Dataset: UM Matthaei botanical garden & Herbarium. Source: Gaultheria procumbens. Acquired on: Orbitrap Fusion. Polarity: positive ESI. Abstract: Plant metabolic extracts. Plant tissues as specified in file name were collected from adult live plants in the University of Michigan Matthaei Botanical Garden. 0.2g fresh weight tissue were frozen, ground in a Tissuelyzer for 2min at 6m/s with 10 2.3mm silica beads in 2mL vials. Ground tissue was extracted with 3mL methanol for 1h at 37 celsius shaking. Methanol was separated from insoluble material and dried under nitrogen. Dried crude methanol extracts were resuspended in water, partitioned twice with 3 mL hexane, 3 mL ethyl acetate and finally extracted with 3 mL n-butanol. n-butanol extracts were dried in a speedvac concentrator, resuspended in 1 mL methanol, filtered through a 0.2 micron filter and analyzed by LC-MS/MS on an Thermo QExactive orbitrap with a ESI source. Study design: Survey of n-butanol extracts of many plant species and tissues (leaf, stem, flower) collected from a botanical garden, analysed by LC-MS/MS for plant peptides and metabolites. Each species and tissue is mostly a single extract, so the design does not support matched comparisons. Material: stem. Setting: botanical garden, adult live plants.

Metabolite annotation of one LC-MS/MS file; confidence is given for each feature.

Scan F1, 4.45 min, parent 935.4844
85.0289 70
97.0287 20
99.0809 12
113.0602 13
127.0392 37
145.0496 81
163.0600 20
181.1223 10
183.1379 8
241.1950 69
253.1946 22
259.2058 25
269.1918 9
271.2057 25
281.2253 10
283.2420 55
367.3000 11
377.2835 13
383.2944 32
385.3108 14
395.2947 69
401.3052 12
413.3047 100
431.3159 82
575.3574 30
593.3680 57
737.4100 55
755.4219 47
Ion C45H75O20+, likely [M+H]+ of C45H74O20; structure open. Likely class: Steroids and steroid derivatives.
Peak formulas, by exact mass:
755.4219 C39H63O14+ (C6H12O6 lost)
737.4100 C39H61O13+ (C6H14O7 lost)
593.3680 C33H53O9+
575.3574 C33H51O8+
431.3159 C27H43O4+
413.3047 C27H41O3+
401.3052 C26H41O3+
395.2947 C27H39O2+
385.3108 C26H41O2+
383.2944 C26H39O2+
377.2835 C27H37O+
367.3000 C26H39O+
283.2420 C21H31+
281.2253 C21H29+
271.2057 C19H27O+
259.2058 C18H27O+
253.1946 C19H25+
241.1950 C18H25+
183.1379 C11H19O2+
181.1223 C11H17O2+
163.0600 C6H11O5+
145.0496 C6H9O4+
127.0392 C6H7O3+
113.0602 C6H9O2+
99.0809 C6H11O+
97.0287 C5H5O2+
85.0289 C4H5O2+

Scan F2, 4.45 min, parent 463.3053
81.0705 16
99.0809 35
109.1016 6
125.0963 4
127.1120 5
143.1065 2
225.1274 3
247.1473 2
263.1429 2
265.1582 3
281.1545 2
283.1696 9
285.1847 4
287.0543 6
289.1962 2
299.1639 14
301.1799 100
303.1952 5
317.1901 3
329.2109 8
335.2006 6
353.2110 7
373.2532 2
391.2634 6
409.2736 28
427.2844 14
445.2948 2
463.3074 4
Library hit: Ecdysterone; C27H44O7; [M+H-H2O]+; CC(C)(O)CCC(O)C(C)(O)C1CCC2(O)C3=CC(=O)C4CC(O)C(O)CC4(C)C3CCC12C.
Peak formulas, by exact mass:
463.3074 precursor
445.2948 C27H41O5+ (H2O lost)
427.2844 C27H39O4+ (2 H2O lost)
409.2736 C27H37O3+ (3 H2O lost)
391.2634 C27H35O2+ (H8O4 lost)
373.2532 C27H33O+ (H10O5 lost)
329.2109 C21H29O3+ (C6H14O3 lost)
303.1952 C19H27O3+ (C8H16O3 lost)
301.1799 C19H25O3+ (C8H18O3 lost)
285.1847 C19H25O2+ (C8H18O4 lost)
247.1473 C19H19+
143.1065 C8H15O2+
127.1120 C8H15O+
125.0963 C8H13O+
109.1016 C8H13+
99.0809 C6H11O+
81.0705 C6H9+

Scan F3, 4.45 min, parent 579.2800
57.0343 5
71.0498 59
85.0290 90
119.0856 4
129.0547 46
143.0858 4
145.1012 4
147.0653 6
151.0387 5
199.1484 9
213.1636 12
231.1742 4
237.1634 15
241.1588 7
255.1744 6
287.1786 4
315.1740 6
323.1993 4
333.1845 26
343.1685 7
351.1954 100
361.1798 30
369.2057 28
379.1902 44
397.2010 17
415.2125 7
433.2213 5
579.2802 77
Ion C30H43O11+, likely [M+H]+ of C30H42O11; structure open.
Peak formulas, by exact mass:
579.2802 precursor
433.2213 C24H33O7+ (C6H10O4 lost)
415.2125 C24H31O6+ (C6H12O5 lost)
397.2010 C24H29O5+ (C6H14O6 lost)
369.2057 C23H29O4+
351.1954 C23H27O3+
323.1993 C22H27O2+
315.1740 C23H23O+
287.1786 C22H23+
255.1744 C18H23O+
241.1588 C17H21O+
237.1634 C18H21+
231.1742 C16H23O+
213.1636 C16H21+
199.1484 C15H19+
151.0387 C8H7O3+
147.0653 C6H11O4+
145.1012 C11H13+
129.0547 C6H9O3+
119.0856 C9H11+
85.0290 C4H5O2+
71.0498 C4H7O+
57.0343 C3H5O+

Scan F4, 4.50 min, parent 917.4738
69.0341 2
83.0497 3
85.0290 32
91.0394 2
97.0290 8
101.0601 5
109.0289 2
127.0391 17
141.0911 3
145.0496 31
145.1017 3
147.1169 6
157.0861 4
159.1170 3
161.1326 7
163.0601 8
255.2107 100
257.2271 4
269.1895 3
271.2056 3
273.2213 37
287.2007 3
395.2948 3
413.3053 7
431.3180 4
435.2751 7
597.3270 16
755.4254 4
Ion formula C45H73O19+; adduct and structure open.
Peak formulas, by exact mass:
597.3270 C31H49O11+
435.2751 C25H39O6+
413.3053 C27H41O3+
273.2213 C19H29O+
255.2107 C19H27+
163.0601 C6H11O5+
161.1326 C12H17+
157.0861 C8H13O3+
147.1169 C11H15+
145.0496 C6H9O4+
127.0391 C6H7O3+
101.0601 C5H9O2+
97.0290 C5H5O2+
85.0290 C4H5O2+

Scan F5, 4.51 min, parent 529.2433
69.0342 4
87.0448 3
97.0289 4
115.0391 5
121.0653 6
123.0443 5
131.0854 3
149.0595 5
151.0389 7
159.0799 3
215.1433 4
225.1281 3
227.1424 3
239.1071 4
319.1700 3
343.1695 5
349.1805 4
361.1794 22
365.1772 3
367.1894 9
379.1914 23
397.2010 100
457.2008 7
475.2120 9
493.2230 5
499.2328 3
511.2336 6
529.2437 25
Ion formula C29H37O9+; adduct and structure open.
Peak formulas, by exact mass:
529.2437 precursor
511.2336 C29H35O8+ (H2O lost)
493.2230 C29H33O7+ (2 H2O lost)
475.2120 C29H31O6+ (3 H2O lost)
457.2008 C29H29O5+ (H8O4 lost)
397.2010 C24H29O5+ (C5H8O4 lost)
379.1914 C24H27O4+ (C5H10O5 lost)
367.1894 C23H27O4+ (C6H10O5 lost)
361.1794 C24H25O3+ (C5H12O6 lost)
215.1433 C15H19O+
151.0389 C8H7O3+
149.0595 C9H9O2+
123.0443 C7H7O2+
121.0653 C8H9O+
115.0391 C5H7O3+

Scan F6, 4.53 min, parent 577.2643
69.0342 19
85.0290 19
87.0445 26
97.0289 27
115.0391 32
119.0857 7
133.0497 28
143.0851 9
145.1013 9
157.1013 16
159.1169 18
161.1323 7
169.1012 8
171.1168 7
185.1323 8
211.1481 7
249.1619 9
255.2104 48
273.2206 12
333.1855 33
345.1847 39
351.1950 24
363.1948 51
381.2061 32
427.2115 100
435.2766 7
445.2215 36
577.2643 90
Ion formula C30H41O11+; adduct and structure open.
Peak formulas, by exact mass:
577.2643 precursor
445.2215 C25H33O7+ (C5H8O4 lost)
427.2115 C25H31O6+ (C5H10O5 lost)
381.2061 C24H29O4+ (C6H12O7 lost)
363.1948 C24H27O3+
351.1950 C23H27O3+
333.1855 C23H25O2+
273.2206 C19H29O+
255.2104 C19H27+
211.1481 C16H19+
185.1323 C14H17+
171.1168 C13H15+
169.1012 C13H13+
161.1323 C12H17+
159.1169 C12H15+
157.1013 C12H13+
145.1013 C11H13+
143.0851 C11H11+
133.0497 C5H9O4+
119.0857 C9H11+
115.0391 C5H7O3+
97.0289 C5H5O2+
87.0445 C4H7O2+
85.0290 C4H5O2+
69.0342 C4H5O+

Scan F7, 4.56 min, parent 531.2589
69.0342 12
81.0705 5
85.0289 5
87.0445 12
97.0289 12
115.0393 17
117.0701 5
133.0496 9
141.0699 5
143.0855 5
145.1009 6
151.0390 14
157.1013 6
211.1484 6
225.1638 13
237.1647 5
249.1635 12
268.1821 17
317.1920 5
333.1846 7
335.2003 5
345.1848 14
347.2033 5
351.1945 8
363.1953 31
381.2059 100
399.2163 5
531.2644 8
Ion formula C29H39O9+; adduct and structure open.
Peak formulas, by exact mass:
531.2644 precursor
399.2163 C24H31O5+ (C5H8O4 lost)
381.2059 C24H29O4+ (C5H10O5 lost)
363.1953 C24H27O3+ (C5H12O6 lost)
351.1945 C23H27O3+ (C6H12O6 lost)
335.2003 C23H27O2+ (C6H12O7 lost)
333.1846 C23H25O2+ (C6H14O7 lost)
268.1821 C19H24O+•
249.1635 C19H21+
237.1647 C18H21+
225.1638 C17H21+
211.1484 C16H19+
157.1013 C12H13+
151.0390 C8H7O3+
145.1009 C11H13+
143.0855 C11H11+
141.0699 C11H9+
133.0496 C5H9O4+
117.0701 C9H9+
115.0393 C5H7O3+
97.0289 C5H5O2+
87.0445 C4H7O2+
85.0289 C4H5O2+
81.0705 C6H9+
69.0342 C4H5O+

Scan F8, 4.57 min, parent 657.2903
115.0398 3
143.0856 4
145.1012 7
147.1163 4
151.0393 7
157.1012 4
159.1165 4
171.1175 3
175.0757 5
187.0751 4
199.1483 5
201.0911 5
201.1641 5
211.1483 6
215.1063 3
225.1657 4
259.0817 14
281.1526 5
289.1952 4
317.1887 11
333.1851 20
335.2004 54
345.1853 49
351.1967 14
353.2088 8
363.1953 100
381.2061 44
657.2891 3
Ion formula C35H45O12+; adduct and structure open. Likely class: Steroids and steroid derivatives.
Peak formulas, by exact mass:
657.2891 precursor
381.2061 C24H29O4+
363.1953 C24H27O3+
351.1967 C23H27O3+
345.1853 C24H25O2+
335.2004 C23H27O2+
333.1851 C23H25O2+
317.1887 C23H25O+
289.1952 C22H25+
281.1526 C19H21O2+
259.0817 C11H15O7+
211.1483 C16H19+
201.1641 C15H21+
201.0911 C13H13O2+
199.1483 C15H19+
175.0757 C11H11O2+
157.1012 C12H13+
151.0393 C8H7O3+
147.1163 C11H15+
145.1012 C11H13+
143.0856 C11H11+
